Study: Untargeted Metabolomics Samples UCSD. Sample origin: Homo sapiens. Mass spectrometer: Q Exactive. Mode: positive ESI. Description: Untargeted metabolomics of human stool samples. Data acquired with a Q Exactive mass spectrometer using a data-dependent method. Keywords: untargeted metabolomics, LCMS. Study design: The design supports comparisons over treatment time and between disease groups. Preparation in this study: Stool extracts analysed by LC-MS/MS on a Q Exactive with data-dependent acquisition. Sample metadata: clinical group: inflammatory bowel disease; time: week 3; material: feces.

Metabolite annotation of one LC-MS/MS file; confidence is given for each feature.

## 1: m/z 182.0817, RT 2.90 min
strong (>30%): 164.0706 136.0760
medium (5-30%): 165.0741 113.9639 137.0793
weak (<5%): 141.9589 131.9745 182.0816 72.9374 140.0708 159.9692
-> Ion C9H12NO3+, likely [M+H]+ of C9H11NO3; structure open.
Fragment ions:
- 182.0816 C9H12NO3+ (precursor)
- 164.0706 C9H10NO2+
- 136.0760 C8H10NO+

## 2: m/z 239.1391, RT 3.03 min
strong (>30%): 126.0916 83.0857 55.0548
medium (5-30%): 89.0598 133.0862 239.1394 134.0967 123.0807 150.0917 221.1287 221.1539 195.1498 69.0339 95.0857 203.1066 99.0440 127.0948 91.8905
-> Composition C12H19N2O3+; not identified further.
Fragment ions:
- 239.1394 C12H19N2O3+ (precursor)
- 221.1287 C12H17N2O2+
- 195.1498 C11H19N2O+
- 150.0917 C9H12NO+
- 134.0967 C9H12N+
- 126.0916 C7H12NO+
- 123.0807 C8H11O+
- 99.0440 C5H7O2+
- 95.0857 C7H11+
- 83.0857 C6H11+
- 69.0339 C4H5O+
- 55.0548 C4H7+

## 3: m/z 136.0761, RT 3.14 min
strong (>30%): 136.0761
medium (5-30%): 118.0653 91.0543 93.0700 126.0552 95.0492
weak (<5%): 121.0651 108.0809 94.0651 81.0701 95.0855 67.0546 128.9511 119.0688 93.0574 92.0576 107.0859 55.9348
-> Composition C8H10NO+; not identified further.
Fragment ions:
- 136.0761 C8H10NO+ (precursor)
- 118.0653 C8H8N+
- 108.0809 C7H10N+
- 95.0492 C6H7O+
- 94.0651 C6H8N+
- 93.0700 C7H9+
- 91.0543 C7H7+
- 81.0701 C6H9+
- 67.0546 C5H7+

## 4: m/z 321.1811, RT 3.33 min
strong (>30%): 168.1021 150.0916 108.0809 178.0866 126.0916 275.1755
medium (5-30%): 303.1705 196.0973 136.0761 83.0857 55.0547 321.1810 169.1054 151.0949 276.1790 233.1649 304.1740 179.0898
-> Composition C17H25N2O4+; not identified further.
Fragment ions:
- 321.1810 C17H25N2O4+ (precursor)
- 303.1705 C17H23N2O3+
- 275.1755 C16H23N2O2+
- 233.1649 C14H21N2O+
- 196.0973 C10H14NO3+
- 178.0866 C10H12NO2+
- 168.1021 C9H14NO2+
- 150.0916 C9H12NO+
- 136.0761 C8H10NO+
- 126.0916 C7H12NO+
- 108.0809 C7H10N+
- 83.0857 C6H11+
- 55.0547 C4H7+

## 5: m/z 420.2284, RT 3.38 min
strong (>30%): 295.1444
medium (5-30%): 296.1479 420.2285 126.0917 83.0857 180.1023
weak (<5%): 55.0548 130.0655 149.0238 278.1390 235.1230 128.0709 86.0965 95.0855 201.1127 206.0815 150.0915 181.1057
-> Ion formula probably C25H30N3O3+.
Fragment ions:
- 420.2285 C25H30N3O3+ (precursor)
- 295.1444 C18H19N2O2+
- 180.1023 C10H14NO2+
- 126.0917 C7H12NO+
- 83.0857 C6H11+
- 55.0548 C4H7+

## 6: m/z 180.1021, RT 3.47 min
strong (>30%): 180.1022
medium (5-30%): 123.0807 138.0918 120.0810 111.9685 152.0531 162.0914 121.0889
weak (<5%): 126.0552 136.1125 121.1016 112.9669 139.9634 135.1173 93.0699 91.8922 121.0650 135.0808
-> Composition C10H14NO2+; not identified further. Possibly formed in the source.
Fragment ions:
- 180.1022 C10H14NO2+ (precursor)
- 162.0914 C10H12NO+
- 138.0918 C8H12NO+
- 136.1125 C9H14N+
- 135.0808 C9H11O+
- 126.0552 C6H8NO2+
- 123.0807 C8H11O+
- 121.1016 C9H13+
- 121.0889 C8H11N+•
- 121.0650 C8H9O+
- 120.0810 C8H10N+
- 93.0699 C7H9+

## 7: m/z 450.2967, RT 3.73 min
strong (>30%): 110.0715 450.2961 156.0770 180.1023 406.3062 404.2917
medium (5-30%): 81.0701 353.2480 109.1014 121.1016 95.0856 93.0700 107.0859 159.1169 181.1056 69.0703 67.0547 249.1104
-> Ion formula probably C24H40N3O5+.
Fragment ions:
- 450.2961 C24H40N3O5+ (precursor)
- 406.3062 C23H40N3O3+
- 404.2917 C23H38N3O3+
- 353.2480 C22H31N3O+•
- 249.1104 C12H15N3O3+•
- 180.1023 C10H14NO2+
- 159.1169 C12H15+
- 156.0770 C6H10N3O2+
- 121.1016 C9H13+
- 110.0715 C5H8N3+
- 109.1014 C8H13+
- 107.0859 C8H11+
- 95.0856 C7H11+
- 93.0700 C7H9+
- 81.0701 C6H9+
- 69.0703 C5H9+
- 67.0547 C5H7+

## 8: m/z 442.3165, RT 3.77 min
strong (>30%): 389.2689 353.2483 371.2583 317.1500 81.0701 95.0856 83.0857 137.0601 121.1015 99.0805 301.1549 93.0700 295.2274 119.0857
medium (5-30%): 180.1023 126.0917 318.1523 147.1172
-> Composition C24H44NO6+; not identified further.
Fragment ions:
- 389.2689 C24H37O4+
- 371.2583 C24H35O3+
- 353.2483 C24H33O2+
- 295.2274 C18H31O3+
- 180.1023 C10H14NO2+
- 147.1172 C11H15+
- 137.0601 C8H9O2+
- 121.1015 C9H13+
- 119.0857 C9H11+
- 99.0805 C6H11O+
- 95.0856 C7H11+
- 93.0700 C7H9+
- 83.0857 C6H11+
- 81.0701 C6H9+

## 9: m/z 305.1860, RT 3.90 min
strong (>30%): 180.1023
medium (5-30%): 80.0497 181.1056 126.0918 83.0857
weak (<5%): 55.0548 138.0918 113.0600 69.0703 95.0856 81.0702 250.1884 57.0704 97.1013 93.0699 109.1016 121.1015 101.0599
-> Composition C17H25N2O3+; not identified further. This ion alone may not settle the call.
Fragment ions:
- 180.1023 C10H14NO2+
- 126.0918 C7H12NO+
- 83.0857 C6H11+
- 80.0497 C5H6N+
- 55.0548 C4H7+

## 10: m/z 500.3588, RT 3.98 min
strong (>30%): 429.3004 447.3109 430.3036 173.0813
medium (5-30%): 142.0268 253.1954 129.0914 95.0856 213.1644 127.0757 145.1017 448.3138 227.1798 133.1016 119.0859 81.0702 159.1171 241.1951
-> Ion C27H50NO7+, likely [M+NH4]+ of C27H46O7; structure open.
Fragment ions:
- 447.3109 C27H43O5+
- 429.3004 C27H41O4+
- 253.1954 C19H25+
- 241.1951 C18H25+
- 227.1798 C17H23+
- 213.1644 C16H21+
- 173.0813 C8H13O4+
- 159.1171 C12H15+
- 145.1017 C11H13+
- 142.0268 C6H6O4+•
- 133.1016 C10H13+
- 129.0914 C7H13O2+
- 127.0757 C7H11O2+
- 119.0859 C9H11+
- 95.0856 C7H11+
- 81.0702 C6H9+

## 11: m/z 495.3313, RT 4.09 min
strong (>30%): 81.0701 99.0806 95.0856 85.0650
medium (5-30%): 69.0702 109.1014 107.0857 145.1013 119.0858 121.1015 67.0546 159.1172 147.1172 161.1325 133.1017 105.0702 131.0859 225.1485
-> Composition C28H47O7+; not identified further.
Ranked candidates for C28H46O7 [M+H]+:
- Pladienolide A, CCC(O)C(C)C1OC1CC(C)C=CC=C(C)C1OC(=O)CC(O)CCC(C)(O)C(O)C=CC1C 0.10
- CCC(O)C(C)C1OC1CC(C)C=CC=CC1OC(=O)C(C)C(O)CCC(C)(O)C(O)C=CC1C 0.07
- CCC(O)C(C)C1OC1CC(C)(O)C=CC=C(C)C1OC(=O)CC(O)CCC(C)(O)CC=CC1C 0.04
- CCC(O)C(C)C1OC1CC(C)C=CC=C(C)C1OC(=O)CC(O)CCC(C)(O)CCC(=O)C1C 0.03
- something else 0.76
Fragment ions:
- 225.1485 C13H21O3+
- 161.1325 C12H17+
- 159.1172 C12H15+
- 147.1172 C11H15+
- 145.1013 C11H13+
- 133.1017 C10H13+
- 131.0859 C10H11+
- 121.1015 C9H13+
- 119.0858 C9H11+
- 109.1014 C8H13+
- 107.0857 C8H11+
- 105.0702 C8H9+
- 99.0806 C6H11O+
- 95.0856 C7H11+
- 85.0650 C5H9O+
- 81.0701 C6H9+
- 69.0702 C5H9+
- 67.0546 C5H7+

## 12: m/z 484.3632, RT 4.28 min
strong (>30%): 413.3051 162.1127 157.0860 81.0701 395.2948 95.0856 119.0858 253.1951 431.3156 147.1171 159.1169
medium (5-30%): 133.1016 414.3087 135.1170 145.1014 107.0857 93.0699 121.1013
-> Composition C27H50NO6+; not identified further. Likely class: Steroids and steroid derivatives.
Fragment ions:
- 431.3156 C27H43O4+
- 413.3051 C27H41O3+
- 395.2948 C27H39O2+
- 253.1951 C19H25+
- 162.1127 C7H16NO3+
- 159.1169 C12H15+
- 157.0860 C8H13O3+
- 147.1171 C11H15+
- 145.1014 C11H13+
- 135.1170 C10H15+
- 133.1016 C10H13+
- 121.1013 C9H13+
- 119.0858 C9H11+
- 107.0857 C8H11+
- 95.0856 C7H11+
- 93.0699 C7H9+
- 81.0701 C6H9+

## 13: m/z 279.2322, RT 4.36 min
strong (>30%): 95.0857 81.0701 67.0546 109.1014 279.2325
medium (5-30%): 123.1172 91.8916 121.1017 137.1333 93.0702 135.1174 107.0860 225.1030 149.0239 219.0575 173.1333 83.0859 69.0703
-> Composition C18H31O2+; not identified further.
Fragment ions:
- 279.2325 C18H31O2+ (precursor)
- 137.1333 C10H17+
- 135.1174 C10H15+
- 123.1172 C9H15+
- 121.1017 C9H13+
- 109.1014 C8H13+
- 107.0860 C8H11+
- 95.0857 C7H11+
- 93.0702 C7H9+
- 83.0859 C6H11+
- 81.0701 C6H9+
- 69.0703 C5H9+
- 67.0546 C5H7+

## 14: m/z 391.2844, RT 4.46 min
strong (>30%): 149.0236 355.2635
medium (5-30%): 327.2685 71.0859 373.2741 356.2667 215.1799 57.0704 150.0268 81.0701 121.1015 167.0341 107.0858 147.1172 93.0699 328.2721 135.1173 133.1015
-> Composition C24H39O4+; not identified further.
Fragment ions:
- 373.2741 C24H37O3+
- 355.2635 C24H35O2+
- 327.2685 C23H35O+
- 215.1799 C16H23+
- 167.0341 C8H7O4+
- 149.0236 C8H5O3+
- 147.1172 C11H15+
- 135.1173 C10H15+
- 133.1015 C10H13+
- 121.1015 C9H13+
- 107.0858 C8H11+
- 93.0699 C7H9+
- 81.0701 C6H9+
- 71.0859 C5H11+
- 57.0704 C4H9+

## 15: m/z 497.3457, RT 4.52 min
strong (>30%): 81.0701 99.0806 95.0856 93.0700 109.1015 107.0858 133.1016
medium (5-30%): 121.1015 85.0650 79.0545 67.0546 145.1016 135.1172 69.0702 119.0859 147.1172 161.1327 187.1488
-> Best formula C28H48O7 as [M+H]+; not identified further.
Fragment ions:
- 187.1488 C14H19+
- 161.1327 C12H17+
- 147.1172 C11H15+
- 145.1016 C11H13+
- 135.1172 C10H15+
- 133.1016 C10H13+
- 121.1015 C9H13+
- 119.0859 C9H11+
- 109.1015 C8H13+
- 107.0858 C8H11+
- 99.0806 C6H11O+
- 95.0856 C7H11+
- 93.0700 C7H9+
- 85.0650 C5H9O+
- 81.0701 C6H9+
- 79.0545 C6H7+
- 69.0702 C5H9+
- 67.0546 C5H7+

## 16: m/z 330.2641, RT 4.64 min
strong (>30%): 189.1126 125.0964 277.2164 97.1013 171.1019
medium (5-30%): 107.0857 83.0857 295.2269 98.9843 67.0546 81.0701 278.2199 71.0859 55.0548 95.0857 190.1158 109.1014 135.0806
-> Ion C18H36NO4+, likely [M+NH4]+ of C18H32O4; structure open.
Fragment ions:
- 295.2269 C18H31O3+
- 277.2164 C18H29O2+
- 189.1126 C9H17O4+
- 171.1019 C9H15O3+
- 135.0806 C9H11O+
- 125.0964 C8H13O+
- 109.1014 C8H13+
- 107.0857 C8H11+
- 97.1013 C7H13+
- 95.0857 C7H11+
- 83.0857 C6H11+
- 81.0701 C6H9+
- 71.0859 C5H11+
- 67.0546 C5H7+
- 55.0548 C4H7+

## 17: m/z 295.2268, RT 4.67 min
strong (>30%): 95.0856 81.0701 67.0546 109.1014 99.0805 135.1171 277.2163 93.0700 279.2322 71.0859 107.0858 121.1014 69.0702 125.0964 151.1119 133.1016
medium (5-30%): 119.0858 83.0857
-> Composition C18H31O3+; not identified further.
Fragment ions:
- 277.2163 C18H29O2+
- 151.1119 C10H15O+
- 135.1171 C10H15+
- 133.1016 C10H13+
- 125.0964 C8H13O+
- 121.1014 C9H13+
- 119.0858 C9H11+
- 109.1014 C8H13+
- 107.0858 C8H11+
- 99.0805 C6H11O+
- 95.0856 C7H11+
- 93.0700 C7H9+
- 83.0857 C6H11+
- 81.0701 C6H9+
- 71.0859 C5H11+
- 69.0702 C5H9+
- 67.0546 C5H7+

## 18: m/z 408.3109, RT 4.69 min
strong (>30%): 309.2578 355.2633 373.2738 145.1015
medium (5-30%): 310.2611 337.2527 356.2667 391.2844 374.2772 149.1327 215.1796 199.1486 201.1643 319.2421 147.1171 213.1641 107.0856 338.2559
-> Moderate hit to 12-Ketolithocholic acid, CC(CCC(=O)O)C1CCC2C3CCC4CC(O)CCC4(C)C3CC(=O)C12C; C24H38O4 as [M+NH4]+. The formula is firmer than the structure.
Fragment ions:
- 391.2844 C24H39O4+
- 373.2738 C24H37O3+
- 355.2633 C24H35O2+
- 337.2527 C24H33O+
- 309.2578 C23H33+
- 215.1796 C16H23+
- 213.1641 C16H21+
- 201.1643 C15H21+
- 199.1486 C15H19+
- 149.1327 C11H17+
- 147.1171 C11H15+
- 145.1015 C11H13+
- 107.0856 C8H11+

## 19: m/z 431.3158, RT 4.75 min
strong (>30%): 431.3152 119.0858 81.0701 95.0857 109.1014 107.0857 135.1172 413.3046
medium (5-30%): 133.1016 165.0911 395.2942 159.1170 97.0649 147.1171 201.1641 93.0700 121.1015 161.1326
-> Level 3: related to the [M+H]+ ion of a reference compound, CC(C(O)C=CC(C)(C)O)C1CCC2(C)C3C(=O)C=C4C(CCC(O)C4(C)C)C3(C)CCC12C, with -C3H6 (-42.0470 Da). Ion C27H43O4+, neutral C27H42O4. Treat the relationship as a lead only.
Fragment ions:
- 431.3152 C27H43O4+ (precursor)
- 201.1641 C15H21+
- 161.1326 C12H17+
- 159.1170 C12H15+
- 147.1171 C11H15+
- 135.1172 C10H15+
- 133.1016 C10H13+
- 121.1015 C9H13+
- 119.0858 C9H11+
- 109.1014 C8H13+
- 107.0857 C8H11+
- 97.0649 C6H9O+
- 95.0857 C7H11+
- 93.0700 C7H9+
- 81.0701 C6H9+

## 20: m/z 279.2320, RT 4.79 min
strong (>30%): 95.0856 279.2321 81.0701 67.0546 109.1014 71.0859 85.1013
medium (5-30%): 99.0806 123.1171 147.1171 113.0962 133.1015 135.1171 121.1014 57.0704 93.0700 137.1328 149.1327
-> Composition C18H31O2+; not identified further.
Fragment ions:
- 279.2321 C18H31O2+ (precursor)
- 149.1327 C11H17+
- 147.1171 C11H15+
- 137.1328 C10H17+
- 135.1171 C10H15+
- 133.1015 C10H13+
- 123.1171 C9H15+
- 121.1014 C9H13+
- 113.0962 C7H13O+
- 109.1014 C8H13+
- 99.0806 C6H11O+
- 95.0856 C7H11+
- 93.0700 C7H9+
- 85.1013 C6H13+
- 81.0701 C6H9+
- 71.0859 C5H11+
- 67.0546 C5H7+
- 57.0704 C4H9+

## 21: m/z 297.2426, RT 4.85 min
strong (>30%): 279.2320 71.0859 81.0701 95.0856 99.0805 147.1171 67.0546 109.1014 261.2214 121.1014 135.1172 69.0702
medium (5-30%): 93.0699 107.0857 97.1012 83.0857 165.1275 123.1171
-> Composition C18H33O3+; not identified further.
Fragment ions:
- 279.2320 C18H31O2+
- 261.2214 C18H29O+
- 165.1275 C11H17O+
- 147.1171 C11H15+
- 135.1172 C10H15+
- 123.1171 C9H15+
- 121.1014 C9H13+
- 109.1014 C8H13+
- 107.0857 C8H11+
- 99.0805 C6H11O+
- 97.1012 C7H13+
- 95.0856 C7H11+
- 93.0699 C7H9+
- 83.0857 C6H11+
- 81.0701 C6H9+
- 71.0859 C5H11+
- 69.0702 C5H9+
- 67.0546 C5H7+

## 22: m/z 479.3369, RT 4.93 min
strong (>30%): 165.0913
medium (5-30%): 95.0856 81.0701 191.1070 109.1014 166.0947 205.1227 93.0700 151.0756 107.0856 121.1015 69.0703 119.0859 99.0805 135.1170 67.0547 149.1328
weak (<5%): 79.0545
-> Ion formula probably C28H47O6+.
Fragment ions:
- 205.1227 C13H17O2+
- 191.1070 C12H15O2+
- 165.0913 C10H13O2+
- 151.0756 C9H11O2+
- 149.1328 C11H17+
- 135.1170 C10H15+
- 121.1015 C9H13+
- 119.0859 C9H11+
- 109.1014 C8H13+
- 107.0856 C8H11+
- 99.0805 C6H11O+
- 95.0856 C7H11+
- 93.0700 C7H9+
- 81.0701 C6H9+
- 79.0545 C6H7+
- 69.0703 C5H9+
- 67.0547 C5H7+

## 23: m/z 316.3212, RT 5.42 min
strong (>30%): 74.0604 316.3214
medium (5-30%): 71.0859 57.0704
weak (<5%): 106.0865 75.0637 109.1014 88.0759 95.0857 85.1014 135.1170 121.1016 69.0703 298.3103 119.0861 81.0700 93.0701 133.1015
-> Ion C19H42NO2+, likely [M+H]+ of C19H41NO2; structure open.
Fragment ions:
- 316.3214 C19H42NO2+ (precursor)
- 106.0865 C4H12NO2+
- 74.0604 C3H8NO+
- 71.0859 C5H11+
- 57.0704 C4H9+

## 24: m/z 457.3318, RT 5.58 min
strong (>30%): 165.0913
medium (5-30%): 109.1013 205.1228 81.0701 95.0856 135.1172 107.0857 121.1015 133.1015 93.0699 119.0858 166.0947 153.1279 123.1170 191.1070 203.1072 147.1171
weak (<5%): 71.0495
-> Composition C29H45O4+; not identified further. Likely class: Prenol lipids.
Fragment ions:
- 205.1228 C13H17O2+
- 203.1072 C13H15O2+
- 191.1070 C12H15O2+
- 165.0913 C10H13O2+
- 153.1279 C10H17O+
- 147.1171 C11H15+
- 135.1172 C10H15+
- 133.1015 C10H13+
- 123.1170 C9H15+
- 121.1015 C9H13+
- 119.0858 C9H11+
- 109.1013 C8H13+
- 107.0857 C8H11+
- 95.0856 C7H11+
- 93.0699 C7H9+
- 81.0701 C6H9+
- 71.0495 C4H7O+

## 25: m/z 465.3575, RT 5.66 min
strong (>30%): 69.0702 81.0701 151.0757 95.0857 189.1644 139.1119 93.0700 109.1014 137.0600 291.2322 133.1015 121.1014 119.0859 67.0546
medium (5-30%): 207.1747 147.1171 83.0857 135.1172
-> Ion formula probably C28H49O5+.
Fragment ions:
- 291.2322 C19H31O2+
- 207.1747 C14H23O+
- 189.1644 C14H21+
- 151.0757 C9H11O2+
- 147.1171 C11H15+
- 139.1119 C9H15O+
- 137.0600 C8H9O2+
- 135.1172 C10H15+
- 133.1015 C10H13+
- 121.1014 C9H13+
- 119.0859 C9H11+
- 109.1014 C8H13+
- 95.0857 C7H11+
- 93.0700 C7H9+
- 83.0857 C6H11+
- 81.0701 C6H9+
- 69.0702 C5H9+
- 67.0546 C5H7+

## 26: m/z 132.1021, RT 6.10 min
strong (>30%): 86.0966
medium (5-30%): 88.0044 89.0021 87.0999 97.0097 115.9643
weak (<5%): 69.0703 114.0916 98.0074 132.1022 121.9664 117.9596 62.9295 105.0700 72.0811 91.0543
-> Ion C6H14NO2+, likely [M+H]+ of C6H13NO2; structure open. Likely class: Carboxylic acids and derivatives.
Ranked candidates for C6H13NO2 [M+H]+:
- Leucine, CC(C)CC(N)C(=O)O 0.13
- Isoleucine, CCC(C)C(N)C(=O)O 0.06
- Norleucine, CCCCC(N)C(=O)O 0.04
- something else 0.77
Fragment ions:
- 132.1022 C6H14NO2+ (precursor)
- 86.0966 C5H12N+

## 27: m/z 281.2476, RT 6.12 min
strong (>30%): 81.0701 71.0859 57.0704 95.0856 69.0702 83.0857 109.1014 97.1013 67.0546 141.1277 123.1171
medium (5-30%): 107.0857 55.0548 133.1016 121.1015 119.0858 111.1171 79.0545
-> Composition C18H33O2+; not identified further.
Fragment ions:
- 141.1277 C9H17O+
- 133.1016 C10H13+
- 123.1171 C9H15+
- 121.1015 C9H13+
- 119.0858 C9H11+
- 111.1171 C8H15+
- 109.1014 C8H13+
- 107.0857 C8H11+
- 97.1013 C7H13+
- 95.0856 C7H11+
- 83.0857 C6H11+
- 81.0701 C6H9+
- 79.0545 C6H7+
- 71.0859 C5H11+
- 69.0702 C5H9+
- 67.0546 C5H7+
- 57.0704 C4H9+
- 55.0548 C4H7+

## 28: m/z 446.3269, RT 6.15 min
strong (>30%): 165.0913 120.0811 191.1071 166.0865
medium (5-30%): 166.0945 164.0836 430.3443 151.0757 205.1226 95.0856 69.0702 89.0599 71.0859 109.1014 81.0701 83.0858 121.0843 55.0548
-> Composition C27H44NO4+; not identified further.
Fragment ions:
- 205.1226 C13H17O2+
- 191.1071 C12H15O2+
- 166.0865 C9H12NO2+
- 165.0913 C10H13O2+
- 164.0836 C10H12O2+•
- 151.0757 C9H11O2+
- 120.0811 C8H10N+
- 109.1014 C8H13+
- 95.0856 C7H11+
- 83.0858 C6H11+
- 81.0701 C6H9+
- 71.0859 C5H11+
- 69.0702 C5H9+
- 55.0548 C4H7+

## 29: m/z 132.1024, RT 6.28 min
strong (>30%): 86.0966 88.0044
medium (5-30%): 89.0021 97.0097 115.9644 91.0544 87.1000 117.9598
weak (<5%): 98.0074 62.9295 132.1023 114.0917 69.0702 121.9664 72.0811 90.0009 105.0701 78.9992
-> Ion C6H14NO2+, likely [M+H]+ of C6H13NO2; structure open. Likely class: Carboxylic acids and derivatives.
Ranked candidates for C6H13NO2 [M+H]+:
- Leucine, CC(C)CC(N)C(=O)O 0.13
- Isoleucine, CCC(C)C(N)C(=O)O 0.06
- Norleucine, CCCCC(N)C(=O)O 0.04
- something else 0.77
Fragment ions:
- 132.1023 C6H14NO2+ (precursor)
- 86.0966 C5H12N+
